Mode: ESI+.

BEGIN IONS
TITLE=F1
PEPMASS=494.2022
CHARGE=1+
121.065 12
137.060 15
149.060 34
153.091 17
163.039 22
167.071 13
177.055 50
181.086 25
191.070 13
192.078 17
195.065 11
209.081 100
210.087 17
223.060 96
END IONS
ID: C24H32NO10+; most likely C24H28O10 as [M+NH4]+. No structure assigned. (p = 0.96). Eluted at 2.9 min.
Ranked candidates for C24H28O10 [M+NH4]+: COc1cc(C(=O)C(COC(C)=O)Oc2c(OC)cc(C)cc2OC)cc(OC)c1OC(C)=O: 8%; COc1cc(C(OC(C)=O)C(C)Oc2c(OC)cc(C=CC(=O)O)cc2OC)cc(OC)c1O (in silico): 4%; other: 88%
Peaks: m/z 121.065 C8H9O+; m/z 137.060 C8H9O2+; m/z 149.060 C9H9O2+; m/z 153.091 C9H13O2+; m/z 163.039 C9H7O3+; m/z 167.071 C9H11O3+; m/z 177.055 C10H9O3+; m/z 181.086 C10H13O3+; m/z 191.070 C11H11O3+; m/z 192.078 C11H12O3+•; m/z 195.065 C10H11O4+; m/z 209.081 C11H13O4+; m/z 223.060 C11H11O5+

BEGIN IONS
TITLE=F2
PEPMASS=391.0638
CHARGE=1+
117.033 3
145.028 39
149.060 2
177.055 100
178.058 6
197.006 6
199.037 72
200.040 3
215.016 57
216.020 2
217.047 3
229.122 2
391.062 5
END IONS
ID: C16H16NaO10+; most likely C16H16O10 as [M+Na]+. No structure assigned. (p = 0.99). Eluted at 2.9 min.
Ranked candidates for C16H16O10 [M+Na]+: COc1cc(C=CC(=O)OC(=O)CC(O)(CC(=O)O)C(=O)O)ccc1O: 21%; COc1cc(C=CC(=O)OC(C(=O)O)C(CC(=O)O)C(=O)O)ccc1O (in silico): 9%; other: 70%
Peaks: m/z 145.028 C9H5O2+; m/z 177.055 C10H9O3+; m/z 197.006 C6H6NaO6+ loss of C10H10O4; m/z 199.037 C10H8NaO3+ loss of C6H8O7; m/z 215.016 C6H8NaO7+ loss of C10H8O3; m/z 391.062 C16H16NaO10+ (precursor)

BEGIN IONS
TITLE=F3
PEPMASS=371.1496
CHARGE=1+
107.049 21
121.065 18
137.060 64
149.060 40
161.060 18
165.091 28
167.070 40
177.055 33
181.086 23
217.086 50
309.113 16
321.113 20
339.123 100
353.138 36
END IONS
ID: Composition C21H23O6+; not identified further. (p = 1.00). Eluted at 3.0 min.
Peaks: m/z 107.049 C7H7O+; m/z 121.065 C8H9O+; m/z 137.060 C8H9O2+; m/z 149.060 C9H9O2+; m/z 161.060 C10H9O2+; m/z 165.091 C10H13O2+; m/z 167.070 C9H11O3+; m/z 177.055 C10H9O3+ loss of C11H14O3; m/z 181.086 C10H13O3+ loss of C11H10O3; m/z 217.086 C13H13O3+ loss of C8H10O3; m/z 309.113 C19H17O4+ loss of C2H6O2; m/z 321.113 C20H17O4+ loss of CH6O2; m/z 339.123 C20H19O5+ loss of CH4O; m/z 353.138 C21H21O5+ loss of H2O

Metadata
Source given for the study: C57BL/6N
Instrument: Q Exactive
Sample: method: C18 reverse phase, positive mode, Q Exactive; latitude and longitude as deposited: 42.06 N, 87.67 W; material: rodent bedding; extract: methanol-water (1:1); time: post stress
Project: ONR Primary - Stool
MassIVE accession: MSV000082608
